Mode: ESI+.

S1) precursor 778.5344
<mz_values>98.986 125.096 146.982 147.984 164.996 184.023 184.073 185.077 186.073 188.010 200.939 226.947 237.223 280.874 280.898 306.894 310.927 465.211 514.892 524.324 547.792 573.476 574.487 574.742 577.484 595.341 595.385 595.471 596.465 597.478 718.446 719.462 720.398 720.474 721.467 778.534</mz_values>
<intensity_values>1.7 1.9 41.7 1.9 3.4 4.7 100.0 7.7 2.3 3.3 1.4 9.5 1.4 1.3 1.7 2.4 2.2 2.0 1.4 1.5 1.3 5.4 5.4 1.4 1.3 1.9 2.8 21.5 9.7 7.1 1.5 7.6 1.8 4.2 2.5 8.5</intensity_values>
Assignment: [M+H]+ of PC 36:6, C44H76NO8P. Estimated probability 0.95. It comes off at 12.3 min.
Peaks:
184.023 C7H6NO5+
719.462 C41H68O8P+ loss of C3H9N
778.534 precursor

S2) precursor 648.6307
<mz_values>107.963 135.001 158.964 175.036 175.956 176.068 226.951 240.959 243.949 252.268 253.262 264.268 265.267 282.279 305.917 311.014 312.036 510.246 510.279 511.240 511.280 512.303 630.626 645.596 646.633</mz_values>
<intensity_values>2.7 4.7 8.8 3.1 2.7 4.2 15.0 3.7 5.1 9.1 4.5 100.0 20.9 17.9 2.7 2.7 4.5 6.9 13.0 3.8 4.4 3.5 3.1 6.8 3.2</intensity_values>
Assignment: Head-group and chain ions give ceramide: Cer 18:1;O2/24:1, C42H81NO3, [M+H]+. Double-bond positions are not determined. It comes off at 11.5 min.
Peaks:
252.268 C17H34N+
264.268 C18H34N+
282.279 C18H36NO+

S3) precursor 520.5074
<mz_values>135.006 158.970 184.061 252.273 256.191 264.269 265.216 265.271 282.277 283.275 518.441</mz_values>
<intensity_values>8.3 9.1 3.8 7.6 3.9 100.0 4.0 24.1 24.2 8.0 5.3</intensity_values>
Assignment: ceramide; Cer 18:1;O2/16:0; C34H67NO3; [M+H-H2O]+. It comes off at 9.4 min.
Peaks:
264.269 C18H34N+
265.216 C17H29O2+
282.277 C18H36NO+

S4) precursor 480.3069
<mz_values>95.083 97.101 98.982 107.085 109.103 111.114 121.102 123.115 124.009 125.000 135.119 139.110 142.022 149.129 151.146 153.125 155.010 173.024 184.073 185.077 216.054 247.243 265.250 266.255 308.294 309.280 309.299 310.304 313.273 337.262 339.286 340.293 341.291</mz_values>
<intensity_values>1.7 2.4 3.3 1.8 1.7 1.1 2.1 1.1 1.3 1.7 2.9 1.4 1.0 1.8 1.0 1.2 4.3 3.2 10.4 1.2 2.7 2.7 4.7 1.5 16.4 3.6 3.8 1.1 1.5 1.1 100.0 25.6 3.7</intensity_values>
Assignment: The ion is C23H47NO7P+. Likely class: Glycerophospholipids. Estimated probability 1.00. It comes off at 6.0 min.
Peaks:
155.010 C3H8O5P+
265.250 C18H33O+
308.294 C20H38NO+
339.286 C21H39O3+

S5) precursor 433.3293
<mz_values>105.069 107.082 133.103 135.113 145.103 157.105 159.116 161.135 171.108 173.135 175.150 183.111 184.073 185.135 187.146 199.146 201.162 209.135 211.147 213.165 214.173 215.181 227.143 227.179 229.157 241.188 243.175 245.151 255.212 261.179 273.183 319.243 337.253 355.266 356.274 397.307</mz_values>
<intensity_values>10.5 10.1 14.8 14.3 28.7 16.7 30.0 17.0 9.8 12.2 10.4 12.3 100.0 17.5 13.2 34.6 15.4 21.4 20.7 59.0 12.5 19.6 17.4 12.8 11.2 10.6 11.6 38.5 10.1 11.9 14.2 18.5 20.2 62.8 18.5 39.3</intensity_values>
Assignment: Precursor ion composition C27H45O4+; no structure assigned. It comes off at 6.2 min.
Peaks:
105.069 C8H9+
159.116 C12H15+
199.146 C15H19+
201.162 C15H21+
211.147 C16H19+
213.165 C16H21+
227.143 C16H19O+
227.179 C17H23+
229.157 C16H21O+
243.175 C17H23O+
245.151 C16H21O2+
255.212 C19H27+
273.183 C18H25O2+
319.243 C24H31+
337.253 C24H33O+ loss of C3H12O3
355.266 C24H35O2+ loss of C3H10O2
397.307 C27H41O2+ loss of 2 H2O

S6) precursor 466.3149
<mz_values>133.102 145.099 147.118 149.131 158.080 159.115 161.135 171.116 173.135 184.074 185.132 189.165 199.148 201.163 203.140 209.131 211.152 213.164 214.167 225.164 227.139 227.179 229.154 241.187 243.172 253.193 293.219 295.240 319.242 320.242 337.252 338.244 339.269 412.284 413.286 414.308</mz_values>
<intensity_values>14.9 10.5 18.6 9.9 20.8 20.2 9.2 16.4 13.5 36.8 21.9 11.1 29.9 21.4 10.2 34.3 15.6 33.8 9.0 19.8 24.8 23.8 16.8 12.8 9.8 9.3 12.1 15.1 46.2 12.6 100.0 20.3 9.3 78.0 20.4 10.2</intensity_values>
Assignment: C26H43NO6, [M+H]+: glycocholic acid or an isomer (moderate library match). O=C(O)CNC(=O)CCC(C)C1CCC2C3C(O)CC4CC(O)CCC4(C)C3CC(O)C12C Alternative with the same formula: glycohyocholic acid (CC(CCC(=O)NCC(=O)O)C1CCC2C3C(O)C(O)C4CC(O)CCC4(C)C3CCC12C). It comes off at 5.7 min.
Peaks:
133.102 C10H13+
158.080 C7H12NO3+
159.115 C12H15+
171.116 C13H15+
185.132 C14H17+
199.148 C15H19+
201.163 C15H21+
209.131 C16H17+
213.164 C16H21+
225.164 C17H21+
227.179 C17H23+
253.193 C19H25+
319.242 C24H31+
320.242 C16H34NO5+
337.252 C24H33O+
412.284 C26H38NO3+ loss of 3 H2O

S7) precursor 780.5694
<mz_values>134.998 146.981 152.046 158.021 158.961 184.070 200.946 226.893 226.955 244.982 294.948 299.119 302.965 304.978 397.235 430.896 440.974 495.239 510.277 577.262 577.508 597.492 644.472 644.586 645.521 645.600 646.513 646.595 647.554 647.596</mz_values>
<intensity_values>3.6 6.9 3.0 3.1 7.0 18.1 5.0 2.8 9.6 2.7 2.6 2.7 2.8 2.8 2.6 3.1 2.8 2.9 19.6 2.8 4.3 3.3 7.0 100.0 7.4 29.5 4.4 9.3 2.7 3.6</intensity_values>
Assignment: No annotation. It comes off at 11.6 min.

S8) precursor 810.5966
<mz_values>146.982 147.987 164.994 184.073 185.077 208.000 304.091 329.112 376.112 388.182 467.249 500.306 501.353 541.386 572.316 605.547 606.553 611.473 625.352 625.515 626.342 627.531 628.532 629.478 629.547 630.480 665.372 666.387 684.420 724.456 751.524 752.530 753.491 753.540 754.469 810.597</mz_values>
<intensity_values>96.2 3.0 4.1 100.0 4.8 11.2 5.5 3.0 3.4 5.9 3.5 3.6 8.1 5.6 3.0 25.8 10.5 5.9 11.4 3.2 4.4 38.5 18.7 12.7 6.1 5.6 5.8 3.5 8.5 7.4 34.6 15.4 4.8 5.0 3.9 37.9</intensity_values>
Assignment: The ion is C44H86NNaO8P+. Estimated probability 0.95. It comes off at 8.2 min.
Peaks:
146.982 C2H5NaO4P+
541.386 C27H58O8P+
611.473 C34H69NaO5P+
751.524 C41H77NaO8P+ loss of C3H9N
753.540 C41H79NaO8P+ loss of C3H7N
810.597 precursor

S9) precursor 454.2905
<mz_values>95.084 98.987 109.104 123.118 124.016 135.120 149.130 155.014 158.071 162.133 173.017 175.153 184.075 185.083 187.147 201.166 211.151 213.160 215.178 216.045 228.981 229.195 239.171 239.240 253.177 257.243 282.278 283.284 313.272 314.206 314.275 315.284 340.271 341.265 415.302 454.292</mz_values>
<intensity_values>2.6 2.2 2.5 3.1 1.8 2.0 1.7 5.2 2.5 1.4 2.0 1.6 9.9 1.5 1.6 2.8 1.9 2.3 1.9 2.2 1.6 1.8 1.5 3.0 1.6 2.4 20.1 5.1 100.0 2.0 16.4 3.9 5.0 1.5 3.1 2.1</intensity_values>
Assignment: The ion is C21H45NO7P+. Estimated probability 1.00. It comes off at 5.9 min.
Peaks:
282.278 C18H36NO+
313.272 C19H37O3+
454.292 precursor

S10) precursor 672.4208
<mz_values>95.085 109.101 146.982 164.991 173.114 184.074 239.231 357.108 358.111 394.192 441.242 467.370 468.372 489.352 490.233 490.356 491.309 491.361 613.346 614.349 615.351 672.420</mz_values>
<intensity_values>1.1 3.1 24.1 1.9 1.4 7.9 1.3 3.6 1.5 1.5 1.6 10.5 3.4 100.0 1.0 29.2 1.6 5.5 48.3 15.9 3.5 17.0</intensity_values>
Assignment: [M+Na]+ of PC 25:1;O, C33H64NO9P. Estimated probability 0.98. It comes off at 6.8 min.
Peaks:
146.982 C2H5NaO4P+
613.346 C30H55NaO9P+ loss of C3H9N
672.420 precursor

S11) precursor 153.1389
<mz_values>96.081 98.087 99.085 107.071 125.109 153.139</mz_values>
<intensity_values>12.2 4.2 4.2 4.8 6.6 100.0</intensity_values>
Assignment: The ion is C9H17N2+. Estimated probability 1.00. It comes off at 10.7 min.
Peaks:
96.081 C6H10N+ loss of C3H7N
153.139 precursor

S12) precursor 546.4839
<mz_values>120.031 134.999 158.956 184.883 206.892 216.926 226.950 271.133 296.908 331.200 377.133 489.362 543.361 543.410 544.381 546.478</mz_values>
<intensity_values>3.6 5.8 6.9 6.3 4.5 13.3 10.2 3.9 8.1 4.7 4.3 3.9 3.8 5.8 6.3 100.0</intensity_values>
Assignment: Not annotated. It comes off at 9.2 min.

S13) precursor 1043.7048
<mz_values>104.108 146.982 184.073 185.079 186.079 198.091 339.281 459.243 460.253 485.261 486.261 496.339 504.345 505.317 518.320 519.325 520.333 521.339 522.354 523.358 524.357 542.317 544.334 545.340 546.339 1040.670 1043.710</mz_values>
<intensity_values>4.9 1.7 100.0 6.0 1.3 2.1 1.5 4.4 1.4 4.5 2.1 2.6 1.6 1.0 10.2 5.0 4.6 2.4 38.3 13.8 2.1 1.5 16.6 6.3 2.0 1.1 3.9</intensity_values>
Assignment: The ion is C52H105N2O14P2+. Estimated probability 0.90. It comes off at 6.0 min.

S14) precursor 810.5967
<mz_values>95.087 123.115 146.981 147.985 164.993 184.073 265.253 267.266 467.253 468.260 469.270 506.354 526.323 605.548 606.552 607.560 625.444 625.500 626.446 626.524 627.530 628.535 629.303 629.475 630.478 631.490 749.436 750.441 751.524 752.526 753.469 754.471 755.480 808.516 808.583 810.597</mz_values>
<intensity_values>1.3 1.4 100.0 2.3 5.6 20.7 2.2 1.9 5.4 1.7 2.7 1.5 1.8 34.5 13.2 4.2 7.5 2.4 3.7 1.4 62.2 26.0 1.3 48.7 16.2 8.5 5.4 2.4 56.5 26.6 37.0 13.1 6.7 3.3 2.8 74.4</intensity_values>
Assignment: The ion is C44H86NNaO8P+. Estimated probability 0.94. It comes off at 7.5 min.
Peaks:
146.981 C2H5NaO4P+
467.253 C23H41NaO6P+
751.524 C41H77NaO8P+ loss of C3H9N
810.597 precursor

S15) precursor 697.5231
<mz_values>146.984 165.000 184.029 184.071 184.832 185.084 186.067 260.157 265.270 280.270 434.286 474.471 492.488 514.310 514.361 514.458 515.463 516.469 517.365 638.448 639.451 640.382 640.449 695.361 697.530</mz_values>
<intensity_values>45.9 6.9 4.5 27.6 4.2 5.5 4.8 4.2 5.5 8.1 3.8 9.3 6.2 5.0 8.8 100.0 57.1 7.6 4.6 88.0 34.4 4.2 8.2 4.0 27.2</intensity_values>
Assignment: [M+Na]+ of SM 32:1;O2, C37H75N2O6P. Estimated probability 0.91. It comes off at 8.0 min.
Peaks:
146.984 C4H4O4P+
638.448 C34H66NNaO6P+ loss of C3H9N
697.530 precursor

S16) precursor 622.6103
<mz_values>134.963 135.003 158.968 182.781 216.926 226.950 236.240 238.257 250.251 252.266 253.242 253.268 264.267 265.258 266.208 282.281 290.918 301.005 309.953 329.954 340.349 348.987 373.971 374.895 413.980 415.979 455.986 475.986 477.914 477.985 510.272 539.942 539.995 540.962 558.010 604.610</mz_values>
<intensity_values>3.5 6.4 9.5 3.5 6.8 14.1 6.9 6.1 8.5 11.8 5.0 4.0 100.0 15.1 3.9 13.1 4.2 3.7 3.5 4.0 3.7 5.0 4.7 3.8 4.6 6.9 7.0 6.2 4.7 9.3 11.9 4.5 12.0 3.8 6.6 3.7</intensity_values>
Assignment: Lipid: Cer 18:1;O2/22:0 (C40H79NO3, [M+H]+). It comes off at 11.6 min.
Peaks:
250.251 C17H32N+
252.266 C17H34N+
264.267 C18H34N+
282.281 C18H36NO+

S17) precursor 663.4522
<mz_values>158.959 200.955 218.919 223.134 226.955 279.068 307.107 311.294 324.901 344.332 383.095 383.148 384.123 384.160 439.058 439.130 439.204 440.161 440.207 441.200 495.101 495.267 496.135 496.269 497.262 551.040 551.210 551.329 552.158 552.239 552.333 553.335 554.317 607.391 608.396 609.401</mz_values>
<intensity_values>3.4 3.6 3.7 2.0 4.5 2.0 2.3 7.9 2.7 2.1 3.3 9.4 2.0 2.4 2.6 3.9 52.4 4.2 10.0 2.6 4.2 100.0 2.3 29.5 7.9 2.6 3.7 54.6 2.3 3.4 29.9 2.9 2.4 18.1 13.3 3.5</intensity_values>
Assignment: [M+H]+ of C42H63O4P. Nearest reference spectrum Tris(2,4-di-tert-butylphenyl)phosphate, c1(C(C)(C)C)ccc(OP(=O)(Oc2ccc(C(C)(C)C)cc2C(C)(C)C)Oc2ccc(C(C)(C)C)cc2C(C)(C)C)c(C(C)(C)C)c1; the fit is partial, so an isomer is as likely. It comes off at 9.9 min.
Peaks:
439.204 C26H32O4P+
495.267 C30H40O4P+
551.329 C34H48O4P+
607.391 C38H56O4P+ loss of C4H8

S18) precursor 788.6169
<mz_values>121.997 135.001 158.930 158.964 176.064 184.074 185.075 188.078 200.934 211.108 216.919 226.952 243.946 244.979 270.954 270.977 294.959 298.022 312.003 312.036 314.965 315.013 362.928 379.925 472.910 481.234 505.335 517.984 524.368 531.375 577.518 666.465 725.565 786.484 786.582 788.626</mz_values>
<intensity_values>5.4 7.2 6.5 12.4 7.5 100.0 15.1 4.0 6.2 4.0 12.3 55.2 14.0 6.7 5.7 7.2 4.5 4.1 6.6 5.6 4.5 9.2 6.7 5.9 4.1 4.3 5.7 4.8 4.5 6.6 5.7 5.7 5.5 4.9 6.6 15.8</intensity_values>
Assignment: Level 3: PC 36:1 | C44H86NO8P | [M+H]+. Sum composition; the individual chains are not resolved. It comes off at 10.9 min.
Peaks:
211.108 C8H20O4P+
524.368 C26H55NO7P+
577.518 C37H69O4+

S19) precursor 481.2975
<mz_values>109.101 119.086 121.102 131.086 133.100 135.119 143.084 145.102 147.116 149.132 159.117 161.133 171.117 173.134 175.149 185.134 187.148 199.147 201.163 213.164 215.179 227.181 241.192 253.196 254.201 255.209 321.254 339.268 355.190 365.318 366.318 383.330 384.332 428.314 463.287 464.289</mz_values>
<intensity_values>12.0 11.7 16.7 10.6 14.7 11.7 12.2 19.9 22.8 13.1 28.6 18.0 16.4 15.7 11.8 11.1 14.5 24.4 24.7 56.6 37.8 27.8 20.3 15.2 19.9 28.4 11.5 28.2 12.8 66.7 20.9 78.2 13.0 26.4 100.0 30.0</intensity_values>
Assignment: Level 3: related to the [M+H-2H2O]+ ion of a known compound, CC(CCCC(C)(O)COS(=O)(=O)O)C1CCC2C3C(O)CC4CC(O)CCC4(C)C3CC(O)C12C, with -O (-15.9949 Da). That gives C27H45O5S+. The formula is firmer than the structure. It comes off at 5.4 min.
Peaks:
109.101 C8H13+
119.086 C9H11+
121.102 C9H13+
131.086 C10H11+
133.100 C10H13+
147.116 C11H15+
149.132 C11H17+
159.117 C12H15+
161.133 C12H17+
171.117 C13H15+
173.134 C10H21S+
185.134 C11H21S+
187.148 C14H19+
199.147 C15H19+
201.163 C15H21+
213.164 C16H21+
215.179 C16H23+
227.181 C14H27S+
253.196 C19H25+
255.209 C19H27+
383.330 C27H43O+ loss of H2O4S
463.287 C27H43O4S+ loss of H2O

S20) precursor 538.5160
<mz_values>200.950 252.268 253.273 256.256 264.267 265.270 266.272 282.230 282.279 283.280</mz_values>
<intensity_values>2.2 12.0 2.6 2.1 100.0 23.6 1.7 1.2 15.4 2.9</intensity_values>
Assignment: Fragments are those of a ceramide. Mass fits Cer 18:1;O2/16:0, C34H67NO3, as [M+H]+. Double-bond positions are not determined. It comes off at 9.4 min.
Peaks:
252.268 C17H34N+
264.267 C18H34N+
282.279 C18H36NO+

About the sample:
Source given for the study: animalia
Instrument: maXis
Preparation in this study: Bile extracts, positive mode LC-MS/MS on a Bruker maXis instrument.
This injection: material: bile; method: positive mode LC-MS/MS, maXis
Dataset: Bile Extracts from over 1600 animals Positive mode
